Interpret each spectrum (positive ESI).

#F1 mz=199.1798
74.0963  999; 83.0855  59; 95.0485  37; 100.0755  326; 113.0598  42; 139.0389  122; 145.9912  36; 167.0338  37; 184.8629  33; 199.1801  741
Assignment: C11H23N2O+; most likely C11H22N2O as [M+H]+. No structure assigned. Confidence 0.93. Observed at 12.9 min.
Possible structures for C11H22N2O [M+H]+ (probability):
- 3-cyclohexyl-1,1-diethylurea, CCN(CC)C(=O)NC1CCCCC1, p=0.20
- other, p=0.80
Peak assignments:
- 199.1801 C11H23N2O+ (precursor)
- 100.0755 C5H10NO+ (loss of C6H13N)
- 83.0855 C6H11+
- 74.0963 C4H12N+

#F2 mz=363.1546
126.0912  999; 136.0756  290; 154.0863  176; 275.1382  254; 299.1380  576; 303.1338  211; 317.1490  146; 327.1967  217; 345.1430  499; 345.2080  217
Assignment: Ion formula C18H23N2O6+; adduct and structure open. Confidence 0.97. Observed at 12.7 min.
Peak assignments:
- 345.1430 C18H21N2O5+ (loss of H2O)
- 317.1490 C17H21N2O4+ (loss of CH2O2)
- 303.1338 C16H19N2O4+ (loss of C2H4O2)
- 299.1380 C17H19N2O3+ (loss of CH2O2 + H2O)
- 275.1382 C15H19N2O3+ (loss of C3H4O3)
- 154.0863 C8H12NO2+
- 136.0756 C8H10NO+
- 126.0912 C7H12NO+

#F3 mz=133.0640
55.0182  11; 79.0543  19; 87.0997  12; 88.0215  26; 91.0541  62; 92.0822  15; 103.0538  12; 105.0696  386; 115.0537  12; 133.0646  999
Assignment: Ion formula C9H9O+; adduct and structure open. Confidence 1.00. Observed at 13.1 min.
Peak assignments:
- 133.0646 C9H9O+ (precursor)
- 105.0696 C8H9+ (loss of CO)
- 91.0541 C7H7+ (loss of C2H2O)
- 79.0543 C6H7+ (loss of C3H2O)

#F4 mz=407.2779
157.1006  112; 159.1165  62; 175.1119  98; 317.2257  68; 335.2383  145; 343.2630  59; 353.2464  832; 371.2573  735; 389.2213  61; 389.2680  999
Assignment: C24H39O5+; most likely C24H38O5 as [M+H]+. No structure assigned. Confidence 0.93. Observed at 13.0 min.
Possible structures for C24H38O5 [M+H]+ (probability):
- 3alpha,12beta-Dihydroxy-11-oxo-5beta-cholan-24-oic Acid, CC(CCC(=O)O)C1CCC2C3CCC4CC(O)CCC4(C)C3C(=O)C(O)C12C, p=0.05
- 3-alpha-7-beta-12-keto, CC(CCC(=O)O)C1CCC2C3C(O)CC4CC(O)CCC4(C)C3CC(=O)C12C, p=0.05
- 3alpha,9alpha-Dihydroxy-11-oxo-5beta-cholan-24-oic Acid, CC(CCC(=O)O)C1CCC2C3CCC4CC(O)CCC4(C)C3(O)C(=O)CC12C, p=0.04
- CC(CCC(=O)O)C1CCC2C3C(O)C(=O)C4CC(O)CCC4(C)C3CCC12C, p=0.03
- other, p=0.83
Peak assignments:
- 389.2680 C24H37O4+ (loss of H2O)
- 371.2573 C24H35O3+ (loss of 2 H2O)
- 353.2464 C24H33O2+ (loss of 3 H2O)
- 343.2630 C23H35O2+ (loss of CH2O2 + H2O)
- 317.2257 C24H29+ (loss of H10O5)
- 175.1119 C12H15O+
- 159.1165 C12H15+
- 157.1006 C12H13+

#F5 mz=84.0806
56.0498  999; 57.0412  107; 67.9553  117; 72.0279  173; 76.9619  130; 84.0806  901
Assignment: C5H10N+; most likely C5H9N as [M+H]+. No structure assigned. Confidence 0.94. Observed at 13.0 min.
Possible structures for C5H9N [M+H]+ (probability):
- Pentanenitrile, CCCCC#N, p=0.34
- 2-Methylbutyronitrile, CCC(C)C#N, p=0.06
- 1-methyl-1-azaspiro[2.2]pentane, CN1CC12CC2, p=0.03
- other, p=0.57
Peak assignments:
- 84.0806 C5H10N+ (precursor)
- 56.0498 C3H6N+ (loss of C2H4)

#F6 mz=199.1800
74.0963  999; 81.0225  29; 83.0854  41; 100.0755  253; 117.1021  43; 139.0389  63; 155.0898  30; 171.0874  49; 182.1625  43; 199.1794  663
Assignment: C11H23N2O+; most likely C11H22N2O as [M+H]+. No structure assigned. Confidence 0.93. Observed at 13.0 min.
Possible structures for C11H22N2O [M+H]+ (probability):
- 3-cyclohexyl-1,1-diethylurea, CCN(CC)C(=O)NC1CCCCC1, p=0.20
- other, p=0.80
Peak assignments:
- 199.1794 C11H23N2O+ (precursor)
- 117.1021 C5H13N2O+ (loss of C6H10)
- 100.0755 C5H10NO+ (loss of C6H13N)
- 83.0854 C6H11+
- 74.0963 C4H12N+

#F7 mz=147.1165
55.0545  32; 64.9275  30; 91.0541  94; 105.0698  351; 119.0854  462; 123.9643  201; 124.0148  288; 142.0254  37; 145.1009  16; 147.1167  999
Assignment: Ion formula C11H15+; adduct and structure open. Confidence 1.00. Observed at 13.0 min.
Peak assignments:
- 147.1167 C11H15+ (precursor)
- 119.0854 C9H11+ (loss of C2H4)
- 105.0698 C8H9+ (loss of C3H6)
- 91.0541 C7H7+ (loss of C4H8)
- 55.0545 C4H7+ (loss of C7H8)

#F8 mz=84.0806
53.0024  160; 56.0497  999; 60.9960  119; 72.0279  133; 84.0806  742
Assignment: C5H10N+; most likely C5H9N as [M+H]+. No structure assigned. Confidence 0.92. Observed at 13.1 min.
Possible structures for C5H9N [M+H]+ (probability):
- 2-Methylbutyronitrile, CCC(C)C#N, p=0.18
- 1-methyl-1-azaspiro[2.2]pentane, CN1CC12CC2, p=0.04
- other, p=0.78
Peak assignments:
- 84.0806 C5H10N+ (precursor)
- 56.0497 C3H6N+ (loss of C2H4)

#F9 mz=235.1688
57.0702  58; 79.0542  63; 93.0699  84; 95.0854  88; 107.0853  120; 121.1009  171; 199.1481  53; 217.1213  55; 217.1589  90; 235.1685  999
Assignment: Ion formula C15H23O2+; adduct and structure open. Confidence 1.00. Observed at 13.0 min.
Peak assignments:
- 235.1685 C15H23O2+ (precursor)
- 217.1589 C15H21O+ (loss of H2O)
- 199.1481 C15H19+ (loss of 2 H2O)
- 121.1009 C9H13+
- 107.0853 C8H11+
- 95.0854 C7H11+
- 93.0699 C7H9+
- 79.0542 C6H7+
- 57.0702 C4H9+

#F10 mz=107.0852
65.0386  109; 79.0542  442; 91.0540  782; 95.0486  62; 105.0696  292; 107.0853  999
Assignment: Ion formula C8H11+; adduct and structure open. Confidence 1.00. Observed at 13.0 min.
Peak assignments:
- 107.0853 C8H11+ (precursor)
- 91.0540 C7H7+ (loss of CH4)
- 79.0542 C6H7+ (loss of C2H4)
- 65.0386 C5H5+ (loss of C3H6)

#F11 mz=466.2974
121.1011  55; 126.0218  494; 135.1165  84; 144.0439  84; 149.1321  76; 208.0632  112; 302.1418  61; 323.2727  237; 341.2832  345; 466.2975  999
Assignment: Putatively Taurolithocholic acid (C26H45NO5S, [M+H-H2O]+): C12CCC3CC(O)CCC3(C)C1CCC1(C)C(C(C)CCC(=O)NCCS(=O)(=O)O)CCC21. Observed at 12.8 min.
Peak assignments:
- 466.2975 C26H44NO4S+ (precursor)
- 341.2832 C24H37O+
- 323.2727 C24H35+
- 302.1418 C14H24NO4S+
- 208.0632 C7H14NO4S+ (piece *C(C)CCC(=O)NCCS(=O)(=O)O)
- 149.1321 C11H17+
- 135.1165 C10H15+
- 126.0218 C2H8NO3S+
- 121.1011 C9H13+

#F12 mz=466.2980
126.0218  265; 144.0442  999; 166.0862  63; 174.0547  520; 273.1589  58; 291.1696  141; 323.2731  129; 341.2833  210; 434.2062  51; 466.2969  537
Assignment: Taurolithocholic acid, CC(CCC(=O)NCCS(=O)(=O)O)C1CCC2C3CCC4CC(O)CCC4(C)C3CCC12C or a close isomer (C26H45NO5S, [M+H-H2O]+). Confidence 0.91. Observed at 12.7 min.
Peak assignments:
- 466.2969 C26H44NO4S+ (precursor)
- 341.2833 C24H37O+
- 323.2731 C24H35+
- 174.0547 C10H8NO2+
- 166.0862 C9H12NO2+
- 144.0442 C9H6NO+
- 126.0218 C2H8NO3S+

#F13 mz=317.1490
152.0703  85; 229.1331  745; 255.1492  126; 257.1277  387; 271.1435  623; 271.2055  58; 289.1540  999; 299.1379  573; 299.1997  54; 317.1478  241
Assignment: C17H21N2O4+; most likely C17H20N2O4 as [M+H]+. No structure assigned. Likely class: Tetrapyrroles and derivatives. Confidence 0.85. Observed at 12.9 min.
Possible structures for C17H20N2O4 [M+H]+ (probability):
- CCC1=C(C)C(=O)NC1=Cc1[nH]c(C=O)c(CCC(=O)O)c1C (in silico), p=0.11
- CCC1=C(C)C(=Cc2[nH]c(C=O)c(CCC(=O)O)c2C)NC1=O (in silico), p=0.05
- other, p=0.84
Peak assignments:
- 317.1478 C17H21N2O4+ (precursor)
- 299.1379 C17H19N2O3+ (loss of H2O)
- 289.1540 C16H21N2O3+ (loss of CO)
- 271.1435 C16H19N2O2+ (loss of CH2O2)
- 257.1277 C15H17N2O2+ (loss of C2H4O2)
- 255.1492 C16H19N2O+ (loss of CH2O3)
- 229.1331 C14H17N2O+ (loss of C3H4O3)
- 152.0703 C8H10NO2+

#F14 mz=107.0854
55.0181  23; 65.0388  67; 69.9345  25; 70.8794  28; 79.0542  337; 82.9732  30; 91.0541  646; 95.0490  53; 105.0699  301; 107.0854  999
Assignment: Ion formula C8H11+; adduct and structure open. Confidence 1.00. Observed at 12.8 min.
Peak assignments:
- 107.0854 C8H11+ (precursor)
- 91.0541 C7H7+ (loss of CH4)
- 79.0542 C6H7+ (loss of C2H4)
- 65.0388 C5H5+ (loss of C3H6)

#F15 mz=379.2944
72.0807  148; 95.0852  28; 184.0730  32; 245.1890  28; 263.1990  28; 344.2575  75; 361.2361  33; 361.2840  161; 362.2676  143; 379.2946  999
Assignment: Ion formula C22H39N2O3+; adduct and structure open. Confidence 0.99. Observed at 12.9 min.
Peak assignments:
- 379.2946 C22H39N2O3+ (precursor)
- 362.2676 C22H36NO3+ (loss of NH3)
- 361.2840 C22H37N2O2+ (loss of H2O)
- 344.2575 C22H34NO2+ (loss of H2O + NH3)
- 245.1890 C17H25O+
- 95.0852 C7H11+
- 72.0807 C4H10N+

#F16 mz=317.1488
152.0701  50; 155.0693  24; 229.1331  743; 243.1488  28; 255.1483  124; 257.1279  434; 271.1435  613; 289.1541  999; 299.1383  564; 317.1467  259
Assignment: C17H21N2O4+; most likely C17H20N2O4 as [M+H]+. No structure assigned. Confidence 0.86. Observed at 13.0 min.
Possible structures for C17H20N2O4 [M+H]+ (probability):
- CCC1=C(C)C(=O)NC1=Cc1[nH]c(C=O)c(CCC(=O)O)c1C (in silico), p=0.11
- CCC1=C(C)C(=Cc2[nH]c(C=O)c(CCC(=O)O)c2C)NC1=O (in silico), p=0.05
- other, p=0.84
Peak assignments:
- 317.1467 C17H21N2O4+ (precursor)
- 299.1383 C17H19N2O3+ (loss of H2O)
- 289.1541 C16H21N2O3+ (loss of CO)
- 271.1435 C16H19N2O2+ (loss of CH2O2)
- 257.1279 C15H17N2O2+ (loss of C2H4O2)
- 255.1483 C16H19N2O+ (loss of CH2O3)
- 229.1331 C14H17N2O+ (loss of C3H4O3)
- 152.0701 C8H10NO2+

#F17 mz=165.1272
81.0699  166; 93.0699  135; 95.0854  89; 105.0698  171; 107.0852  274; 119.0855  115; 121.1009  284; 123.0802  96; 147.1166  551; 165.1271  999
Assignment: Ion formula C11H17O+; adduct and structure open. Confidence 1.00. Observed at 13.0 min.
Peak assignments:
- 165.1271 C11H17O+ (precursor)
- 147.1166 C11H15+ (loss of H2O)
- 123.0802 C8H11O+ (loss of C3H6)
- 121.1009 C9H13+ (loss of C2H4O)
- 119.0855 C9H11+ (loss of C2H6O)
- 107.0852 C8H11+ (loss of C3H6O)
- 105.0698 C8H9+ (loss of C3H8O)
- 95.0854 C7H11+ (loss of C4H6O)
- 93.0699 C7H9+ (loss of C4H8O)
- 81.0699 C6H9+ (loss of C5H8O)

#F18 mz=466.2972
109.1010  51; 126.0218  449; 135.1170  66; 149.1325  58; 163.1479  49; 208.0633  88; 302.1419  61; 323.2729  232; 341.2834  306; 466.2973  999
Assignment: C26H45NO5S, seen as [M+H-H2O]+. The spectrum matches Taurolithocholic acid, CC(CCC(=O)NCCS(=O)(=O)O)C1CCC2C3CCC4CC(O)CCC4(C)C3CCC12C (MSI level 2). Observed at 13.1 min.
Peak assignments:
- 466.2973 C26H44NO4S+ (precursor)
- 341.2834 C24H37O+
- 323.2729 C24H35+
- 302.1419 C14H24NO4S+
- 208.0633 C7H14NO4S+ (piece *C(C)CCC(=O)NCCS(=O)(=O)O)
- 163.1479 C12H19+
- 149.1325 C11H17+
- 135.1170 C10H15+
- 126.0218 C2H8NO3S+
- 109.1010 C8H13+

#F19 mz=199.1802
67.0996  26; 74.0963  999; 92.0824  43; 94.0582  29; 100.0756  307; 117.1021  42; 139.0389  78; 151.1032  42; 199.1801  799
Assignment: C11H23N2O+; most likely C11H22N2O as [M+H]+. No structure assigned. Likely class: Organic carbonic acids and derivatives. Confidence 0.93. Observed at 12.8 min.
Possible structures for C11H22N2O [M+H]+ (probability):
- 3-cyclohexyl-1,1-diethylurea, CCN(CC)C(=O)NC1CCCCC1, p=0.20
- other, p=0.80
Peak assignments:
- 199.1801 C11H23N2O+ (precursor)
- 117.1021 C5H13N2O+ (loss of C6H10)
- 100.0756 C5H10NO+ (loss of C6H13N)
- 74.0963 C4H12N+

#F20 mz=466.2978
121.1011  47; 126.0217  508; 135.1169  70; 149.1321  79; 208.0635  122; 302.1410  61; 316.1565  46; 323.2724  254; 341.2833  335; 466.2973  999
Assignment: [M+H-H2O]+, C26H45NO5S, CC(CCC(=O)NCCS(=O)(=O)O)C1CCC2C3CCC4CC(O)CCC4(C)C3CCC12C, Taurolithocholic acid [level 2]. Observed at 13.0 min.
Peak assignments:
- 466.2973 C26H44NO4S+ (precursor)
- 341.2833 C24H37O+
- 323.2724 C24H35+
- 316.1565 C15H26NO4S+
- 302.1410 C14H24NO4S+
- 208.0635 C7H14NO4S+ (piece *C(C)CCC(=O)NCCS(=O)(=O)O)
- 149.1321 C11H17+
- 135.1169 C10H15+
- 126.0217 C2H8NO3S+
- 121.1011 C9H13+

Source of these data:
Species: Homo sapiens
Preparation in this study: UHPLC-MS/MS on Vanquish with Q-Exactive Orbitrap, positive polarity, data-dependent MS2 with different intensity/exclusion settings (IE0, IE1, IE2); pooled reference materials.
This injection: extract: lyophilized; material: stool; method: LC-MS/MS positive, data-dependent MS2 setting IE2; treatment: vegan diet
Title: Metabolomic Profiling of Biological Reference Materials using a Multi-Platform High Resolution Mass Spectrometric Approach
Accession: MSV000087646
